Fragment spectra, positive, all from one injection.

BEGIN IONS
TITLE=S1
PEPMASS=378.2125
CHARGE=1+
83.049 4 C5H7O+
101.060 6 C5H9O2+
111.044 27 C6H7O2+
115.075 6 C6H11O2+
129.055 14 C6H9O3+
143.070 13 C7H11O3+
147.065 4 C6H11O4+
161.081 9 C7H13O4+
201.112 100 C10H17O4+
215.128 100 C11H19O4+
END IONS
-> C17H32NO8+; most likely C17H28O8 as [M+NH4]+. No structure assigned. Class: Carboxylic acids and derivatives. tR 8.3 min.
Ranked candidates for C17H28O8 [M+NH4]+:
- COC(=O)CCCCC(=O)OCCCCOC(=O)CCCCC(=O)O (in silico) (0.07)
- O=C(O)CCCCCC(=O)OCCCCOC(=O)CCCCC(=O)O (in silico) (0.04)
- something else (0.89)

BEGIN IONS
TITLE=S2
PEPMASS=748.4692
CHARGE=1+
89.060 18 C4H9O2+
97.101 5 C7H13+
125.096 6 C8H13O+
133.086 12 C6H13O3+
229.144 100 C12H21O4+
END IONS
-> C34H70NO16+; most likely C34H66O16 as [M+NH4]+. No structure assigned. tR 8.3 min.
Ranked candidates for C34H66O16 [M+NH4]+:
- COC(=O)CCCCCCCC(=O)OCCOCCOCCOCCOCCOCCOCCOCCOCCOCCOCCOCCO (in silico) (0.09)
- O=C(O)CCCCCCCCC(=O)OCCOCCOCCOCCOCCOCCOCCOCCOCCOCCOCCOCCO (in silico) (0.03)
- something else (0.88)

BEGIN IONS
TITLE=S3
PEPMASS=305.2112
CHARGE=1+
85.065 24
95.086 61 C7H11+
107.086 19 C8H11+
119.086 21 C9H11+
133.101 22 C10H13+
157.102 19 C12H13+
161.096 23 C11H13O+
171.117 18 C13H15+
185.133 20 C14H17+
201.128 19
203.143 16 C14H19O+
227.180 22 C17H23+ (C2H6O3 lost)
229.159 19 C16H21O+ (C3H8O2 lost)
245.190 28 C17H25O+ (C2H4O2 lost)
269.190 25 C19H25O+ (2 H2O lost)
287.165 20
287.201 100 C19H27O2+ (H2O lost)
305.211 58 C19H29O3+ precursor
END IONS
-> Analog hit: parthenolide | C=C1C(=O)OC2C1CCC(C)=CCCC1(C)OC21 | [M+H]+ | delta +56.0626 | +C4H8. Formula C19H28O3, [M+H]+. The scaffold is a hypothesis. tR 8.3 min.

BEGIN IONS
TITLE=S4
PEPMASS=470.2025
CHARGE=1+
83.049 9 C5H7O+
85.065 4 C5H9O+
89.060 7 C4H9O2+
99.044 5 C5H7O2+
101.060 6 C5H9O2+
109.065 4 C7H9O+
111.044 21 C6H7O2+
111.081 4 C7H11O+
127.076 6 C7H11O2+
129.055 7 C6H9O3+
149.024 14 C8H5O3+
155.070 100 C8H11O3+
173.081 41 C8H13O4+
193.050 7 C10H9O4+
217.107 33 C10H17O5+
261.133 31 C12H21O6+
305.160 6 C14H25O7+
453.175 70 C22H29O10+ (NH3 lost)
END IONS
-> C22H32NO10+; most likely C22H28O10 as [M+NH4]+. No structure assigned. Class: Carboxylic acids and derivatives. tR 8.3 min.
Ranked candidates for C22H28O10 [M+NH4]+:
- O=C1CCCCC(=O)OCCOCCOC(=O)c2ccccc2C(=O)OCCOCCO1 (0.43)
- O=C1CCCCC(=O)OCCOCCOC(=O)c2cccc(c2)C(=O)OCCOCCO1 (0.05)
- O=C1CCCCC(=O)OCCOC(=O)c2ccccc2C(=O)OCCOCCOCCO1 (in silico) (0.04)
- something else (0.48)

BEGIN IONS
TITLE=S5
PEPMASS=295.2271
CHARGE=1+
79.055 26 C6H7+
81.070 36 C6H9+
85.065 22 C5H9O+
93.070 35 C7H9+
95.086 36 C7H11+
105.070 47 C8H9+
107.086 100 C8H11+
109.065 52 C7H9O+
119.086 28 C9H11+
121.101 39 C9H13+
123.081 31 C8H11O+
131.086 73 C10H11+
135.081 26 C9H11O+
149.096 88 C10H13O+
161.060 44
167.107 26 C10H15O2+
277.180 28
295.226 24 C18H31O3+ precursor
END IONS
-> Composition C18H31O3+; not identified further. tR 8.4 min.

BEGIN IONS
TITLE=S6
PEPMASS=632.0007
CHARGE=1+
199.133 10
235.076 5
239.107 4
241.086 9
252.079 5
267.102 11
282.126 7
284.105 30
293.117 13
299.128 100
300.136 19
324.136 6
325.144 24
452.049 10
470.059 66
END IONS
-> Unassigned. tR 8.4 min.

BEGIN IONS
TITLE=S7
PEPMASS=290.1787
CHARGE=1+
95.086 5 C7H11+
119.086 4 C9H11+
133.101 7 C10H13+
147.117 7 C11H15+
149.133 8 C11H17+
161.133 5 C12H17+
189.164 34 C14H21+
191.180 9 C14H23+ (H5NO3S lost)
199.096 5
207.175 8 C14H23O+ (H5NO2S lost)
255.140 13
273.152 100 C14H25O3S+ (NH3 lost)
END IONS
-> C14H28NO3S+; most likely C14H24O3S as [M+NH4]+. No structure assigned. tR 8.5 min.

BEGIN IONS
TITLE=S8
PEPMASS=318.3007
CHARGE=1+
88.076 9
91.054 11 C7H7+
95.086 7 C7H11+
101.060 15 C5H9O2+
107.086 7 C8H11+
109.065 7 C7H9O+
109.101 6 C8H13+
111.044 17
112.047 9
129.055 12
135.117 6 C10H15+
136.121 8
154.131 10
183.174 24
219.138 8
237.149 19
256.264 60 C16H34NO+ (C2H6O2 lost)
318.300 100 C18H40NO3+ precursor
END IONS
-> Composition C18H40NO3+; not identified further. tR 8.6 min.

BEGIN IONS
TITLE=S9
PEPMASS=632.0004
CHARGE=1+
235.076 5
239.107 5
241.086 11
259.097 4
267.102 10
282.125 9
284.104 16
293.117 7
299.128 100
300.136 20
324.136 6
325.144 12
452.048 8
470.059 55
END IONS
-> Unknown. tR 8.6 min.

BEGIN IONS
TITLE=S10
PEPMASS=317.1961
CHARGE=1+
81.070 14 C6H9+
83.049 19 C5H7O+
93.070 18 C7H9+
95.086 17 C7H11+
97.065 14 C6H9O+
101.060 79 C5H9O2+
107.086 21 C8H11+
109.101 12 C8H13+
111.044 100 C6H7O2+
129.055 72 C6H9O3+
133.101 10 C10H13+
135.117 51 C10H15+
147.065 44 C6H11O4+
153.128 65 C10H17O+
171.138 36 C10H19O2+
271.170 10
281.177 14
299.164 10
END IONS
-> C16H29O6+; most likely C16H28O6 as [M+H]+. No structure assigned. tR 8.6 min.

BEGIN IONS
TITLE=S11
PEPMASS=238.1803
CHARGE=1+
81.070 25 C6H9+
93.070 10 C7H9+
95.086 15 C7H11+
105.070 15 C8H9+
107.086 11 C8H11+
111.081 57 C7H11O+
119.086 29 C9H11+
133.101 11 C10H13+
159.117 11 C12H15+ (C2H9NO2 lost)
161.096 17 C11H13O+ (C3H11NO lost)
161.133 40 C12H17+ (C2H7NO2 lost)
163.112 18 C11H15O+ (C3H9NO lost)
164.107 13 C10H14NO+ (C4H10O lost)
189.128 16 C13H17O+ (CH7NO lost)
203.143 63 C14H19O+ (H2O + NH3 lost)
206.154 31 C13H20NO+ (CH4O lost)
221.154 92 C14H21O2+ (NH3 lost)
238.180 100 C14H24NO2+ precursor
END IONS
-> Composition C14H24NO2+; not identified further. tR 8.7 min.

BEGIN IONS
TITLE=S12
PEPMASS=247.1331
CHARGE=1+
97.065 9 C6H9O+
115.076 18 C6H11O2+
131.086 7 C10H11+
145.101 8 C11H13+
159.117 10 C12H15+ (C3H4O3 lost)
169.101 47 C13H13+ (C2H6O3 lost)
171.081 10 C12H11O+ (C3H8O2 lost)
173.096 7 C12H13O+ (C3H6O2 lost)
173.133 6 C13H17+ (C2H2O3 lost)
183.117 27 C14H15+ (CH2O2 + H2O lost)
187.112 29 C13H15O+ (C2H4O2 lost)
187.148 6
189.091 9 C12H13O2+ (C3H6O lost)
201.128 10 C14H17O+ (CH2O2 lost)
211.112 88 C15H15O+ (2 H2O lost)
229.123 60 C15H17O2+ (H2O lost)
229.157 8
247.133 100 C15H19O3+ precursor
END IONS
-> Composition C15H19O3+; not identified further. tR 8.7 min.

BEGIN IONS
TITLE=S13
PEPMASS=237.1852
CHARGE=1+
81.070 7 C6H9+
83.049 17 C5H7O+
109.101 4 C8H13+
111.044 100 C6H7O2+
119.086 16 C9H11+
121.101 17 C9H13+
133.101 9 C10H13+
157.101 5 C12H13+ (C3H12O2 lost)
159.117 19 C12H15+ (C3H10O2 lost)
161.096 6
173.133 5 C13H17+ (C2H8O2 lost)
177.127 6 C12H17O+ (C3H8O lost)
179.107 7 C11H15O2+ (C4H10 lost)
179.143 12 C12H19O+ (C3H6O lost)
183.117 4
201.127 5
219.138 12
237.185 6 C15H25O2+ precursor
END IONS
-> Composition C15H25O2+; not identified further. tR 8.8 min.

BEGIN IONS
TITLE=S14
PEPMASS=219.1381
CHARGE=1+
81.070 10 C6H9+
95.049 10 C6H7O+
105.070 17 C8H9+
119.086 15 C9H11+
121.101 23 C9H13+ (C5H6O2 lost)
131.086 16 C10H11+ (C4H8O2 lost)
133.101 10 C10H13+ (C4H6O2 lost)
145.101 16 C11H13+ (C3H6O2 lost)
157.101 29 C12H13+ (C2H6O2 lost)
159.081 13 C11H11O+ (C3H8O lost)
159.117 100 C12H15+ (C2H4O2 lost)
161.096 24 C11H13O+ (C3H6O lost)
173.133 26 C13H17+ (CH2O2 lost)
177.091 10 C11H13O2+ (C3H6 lost)
177.128 12 C12H17O+ (C2H2O lost)
183.117 21 C14H15+ (2 H2O lost)
201.128 36 C14H17O+ (H2O lost)
219.138 87 C14H19O2+ precursor
END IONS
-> Composition C14H19O2+; not identified further. tR 8.8 min.

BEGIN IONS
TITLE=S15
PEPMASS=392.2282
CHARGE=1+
83.049 4 C5H7O+
101.060 6 C5H9O2+
111.044 27 C6H7O2+
115.075 7 C6H11O2+
129.055 14 C6H9O3+
143.070 17 C7H11O3+
147.065 5 C6H11O4+
161.081 14 C7H13O4+
200.237 6 C13H30N+
201.241 6
215.128 62 C11H19O4+
229.144 100 C12H21O4+
247.154 4 C12H23O5+
END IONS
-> C18H34NO8+; most likely C18H30O8 as [M+NH4]+. No structure assigned. Class: Carboxylic acids and derivatives. tR 8.8 min.
Ranked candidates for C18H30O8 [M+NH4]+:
- CC(C)(COC(=O)CCCCCC(=O)O)COC(=O)CCCCC(=O)O (in silico) (0.15)
- something else (0.85)

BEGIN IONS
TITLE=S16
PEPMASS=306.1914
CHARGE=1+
109.101 5 C8H13+
117.055 100 C5H9O3+
137.096 5 C9H13O+
165.091 6 C10H13O2+
169.122 19 C10H17O2+
213.149 14 C12H21O3+ (C2H7NO3 lost)
229.144 10 C12H21O4+ (C2H7NO2 lost)
257.139 9 C13H21O5+ (CH7NO lost)
END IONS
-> Composition C14H28NO6+; not identified further. tR 8.9 min.

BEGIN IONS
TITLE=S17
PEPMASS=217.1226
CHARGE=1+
77.006 46
83.086 15 C6H11+
85.101 17 C6H13+
87.026 5
91.021 26
97.101 25 C7H13+
105.037 19
109.101 4 C8H13+
111.117 17
119.053 8
133.068 4
143.086 5 C11H11+ (C3H6O2 lost)
157.101 9 C12H13+ (C2H4O2 lost)
159.117 4 C12H15+ (C2H2O2 lost)
171.117 7 C13H15+ (CH2O2 lost)
175.112 10 C12H15O+ (C2H2O lost)
199.112 65 C14H15O+ (H2O lost)
217.123 100 C14H17O2+ precursor
END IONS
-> Composition C14H17O2+; not identified further. tR 8.9 min.

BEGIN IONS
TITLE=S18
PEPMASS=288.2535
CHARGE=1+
81.070 5 C6H9+
85.065 6 C5H9O+
88.076 100 C4H10NO+
95.086 7 C7H11+
99.044 5 C5H7O2+
106.086 70 C4H12NO2+
107.086 4 C8H11+
109.101 5 C8H13+
221.154 5
227.201 45 C14H27O2+ (C2H7NO lost)
239.165 7
288.258 27
END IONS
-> C16H34NO3+; most likely C16H33NO3 as [M+H]+. No structure assigned. tR 9.0 min.
Ranked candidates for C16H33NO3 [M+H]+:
- Lauryl diethanolamide, CCCCCCCCCCCC(=O)N(CCO)CCO (0.32)
- something else (0.68)

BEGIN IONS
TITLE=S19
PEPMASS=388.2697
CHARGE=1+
95.086 93 C7H11+
113.096 66 C7H13O+
119.086 19 C9H11+
123.081 18 C8H11O+
135.081 100 C9H11O+
137.096 20 C9H13O+
141.091 16 C8H13O2+
175.112 72 C12H15O+
179.107 24 C11H15O2+
193.123 50 C12H17O2+
245.154 15
275.201 48 C18H27O2+
285.185 25 C19H25O2+
303.196 77 C19H27O3+ (CH11NO3 lost)
317.212 43 C20H29O3+ (H9NO3 lost)
321.206 64 C19H29O4+ (CH9NO2 lost)
335.222 33 C20H31O4+ (2 H2O + NH3 lost)
353.233 28 C20H33O5+ (H2O + NH3 lost)
END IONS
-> C20H38NO6+; most likely C20H34O6 as [M+NH4]+. No structure assigned. tR 9.0 min.

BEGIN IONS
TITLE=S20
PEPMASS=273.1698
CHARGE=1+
95.087 9
99.045 13
109.101 12 C8H13+
119.086 9 C9H11+
121.101 19 C9H13+
125.096 9 C8H13O+
135.117 18 C10H15+
153.128 12 C10H17O+
163.112 15 C11H15O+
168.986 11
181.122 100 C11H17O2+ (C3H8O3 lost)
191.107 10 C12H15O2+ (C2H10O3 lost)
197.117 12 C11H17O3+ (C3H8O2 lost)
198.997 10
209.117 90 C12H17O3+ (C2H8O2 lost)
213.128 12
255.138 29
273.170 9 C14H25O5+ precursor
END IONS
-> C14H25O5+; most likely C14H24O5 as [M+H]+. No structure assigned. tR 9.1 min.
Ranked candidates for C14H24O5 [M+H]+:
- dimethyl 4-oxododecanedioate, COC(=O)CCCCCCCC(=O)CCC(=O)OC (0.10)
- something else (0.90)

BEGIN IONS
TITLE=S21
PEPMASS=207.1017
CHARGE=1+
115.054 15 C9H7+ (C3H8O3 lost)
117.070 30 C9H9+ (C3H6O3 lost)
147.080 100 C10H11O+ (C2H4O2 lost)
175.075 23 C11H11O2+ (CH4O lost)
207.102 17 C12H15O3+ precursor
END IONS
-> Composition C12H15O3+; not identified further. tR 9.2 min.

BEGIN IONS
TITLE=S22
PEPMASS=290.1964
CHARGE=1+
109.101 8 C8H13+
111.044 20 C6H7O2+
111.080 4 C7H11O+
135.117 7 C10H15+
145.101 6 C11H13+
153.127 16 C10H17O+
163.112 30 C11H15O+
173.096 7 C12H13O+
181.122 40 C11H17O2+
191.107 54 C12H15O2+ (C2H13NO3 lost)
209.117 33 C12H17O3+ (C2H11NO2 lost)
227.128 100 C12H19O4+ (C2H9NO lost)
241.143 48
END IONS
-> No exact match. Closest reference: 4-Oxododecanedioic acid, O=C(O)CCCCCCCC(=O)CCC(=O)O ([M+NH4]+ 262.1649), shifted by +28.0313 (+C2H4). So [M+NH4]+ of C14H24O5. The scaffold is a hypothesis. tR 9.3 min.

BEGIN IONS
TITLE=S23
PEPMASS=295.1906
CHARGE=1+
79.054 23 C6H7+
81.070 11 C6H9+
85.065 10 C5H9O+
91.054 17 C7H7+
92.062 8
93.070 16 C7H9+
95.086 8 C7H11+
98.984 13
105.070 40 C8H9+
107.086 100 C8H11+
109.065 44 C7H9O+
121.101 30 C9H13+
123.080 10 C8H11O+
131.086 89 C10H11+
132.093 9
149.096 93 C10H13O+
150.104 9
167.107 28 C10H15O2+
END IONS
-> Composition C17H27O4+; not identified further. tR 9.3 min.

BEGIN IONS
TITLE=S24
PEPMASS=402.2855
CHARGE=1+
85.065 6 C5H9O+
93.070 6 C7H9+
95.086 8 C7H11+
99.044 5 C5H7O2+
107.086 6 C8H11+
109.101 7 C8H13+
119.086 5 C9H11+
123.080 5 C8H11O+
133.101 4 C10H13+
137.096 6 C9H13O+
147.117 4 C11H15+
153.091 6 C9H13O2+
172.133 11 C9H18NO2+
209.154 6 C13H21O2+
214.180 5 C12H24NO2+
230.139 8 C11H20NO4+
286.202 100 C15H28NO4+
402.285 38 C21H40NO6+ precursor
END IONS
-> Composition C21H40NO6+; not identified further. tR 9.3 min.

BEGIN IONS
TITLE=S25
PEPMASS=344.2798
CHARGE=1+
81.069 13
89.059 6
95.084 15
97.100 7
99.079 6
107.086 11 C8H11+
109.101 9 C8H13+
121.101 11 C9H13+
149.096 10 C10H13O+
167.107 8 C10H15O2+
175.148 9 C13H19+
177.164 22 C13H21+
195.174 21 C13H23O+
210.185 29 C13H24NO+
212.201 19 C13H26NO+
213.185 11 C13H25O2+
228.196 10 C13H26NO2+
230.212 100 C13H28NO2+
END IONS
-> Composition C19H38NO4+; not identified further. tR 9.3 min.

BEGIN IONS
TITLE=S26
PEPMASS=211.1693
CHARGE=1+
81.070 50 C6H9+
83.086 32 C6H11+
91.054 15 C7H7+
93.070 23 C7H9+
95.086 100 C7H11+
97.101 24 C7H13+
105.070 16 C8H9+
107.086 17 C8H11+
109.101 56 C8H13+
119.086 30
133.101 34 C10H13+ (C3H10O2 lost)
135.117 13 C10H15+ (C3H8O2 lost)
147.117 16 C11H15+ (C2H8O2 lost)
149.060 20
169.101 22
175.148 65 C13H19+ (2 H2O lost)
193.159 22 C13H21O+ (H2O lost)
211.169 16 C13H23O2+ precursor
END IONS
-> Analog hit: 3-hydroxylauric acid | CCCCCCCCCC(O)CC(=O)O | [M+H-H2O]+ | delta +12.0000 | +C. That gives C13H23O2+. The formula is firmer than the structure. tR 9.4 min.

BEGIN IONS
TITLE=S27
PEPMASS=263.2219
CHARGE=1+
75.044 21 C3H7O2+
89.060 100
107.070 5 C4H11O3+
133.086 15
151.097 52 C6H15O4+
231.138 5
245.154 5
END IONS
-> C14H31O4+; most likely C14H30O4 as [M+H]+. No structure assigned. tR 9.6 min.
Ranked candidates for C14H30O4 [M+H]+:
- 2-[2-(2-octoxyethoxy)ethoxy]ethanol, CCCCCCCCOCCOCCOCCO (0.20)
- something else (0.80)

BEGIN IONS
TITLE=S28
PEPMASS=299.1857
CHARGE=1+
109.101 5 C8H13+
153.091 8 C9H13O2+
165.091 9 C10H13O2+
207.138 26 C13H19O2+ (C3H8O3 lost)
249.149 100 C15H21O3+ (CH6O2 lost)
281.175 33 C16H25O4+ (H2O lost)
END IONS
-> Composition C16H27O5+; not identified further. tR 9.7 min.

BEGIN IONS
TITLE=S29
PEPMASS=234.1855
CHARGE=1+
91.054 18 C7H7+
92.058 9
97.101 5 C7H13+
105.070 55 C8H9+
107.086 5 C8H11+
122.097 8 C8H12N+
125.096 9 C8H13O+
133.101 38 C10H13+
135.080 5 C9H11O+ (C6H13N lost)
156.138 14 C9H18NO+ (C6H6 lost)
158.126 7
160.075 6
193.142 5
203.128 17
206.126 6
216.147 10
220.097 4
234.186 100 C15H24NO+ precursor
END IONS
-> C15H24NO+; most likely C15H23NO as [M+H]+. No structure assigned. tR 9.7 min.

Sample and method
Source given for the study: environmental samples
Mass spectrometer: Q Exactive
Study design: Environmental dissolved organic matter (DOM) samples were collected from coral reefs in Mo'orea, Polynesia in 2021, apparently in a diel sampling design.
Material: reef water dissolved organic matter
Setting: coral reef
Title: Moorea2021 Diel PearlJam Recharge
Repository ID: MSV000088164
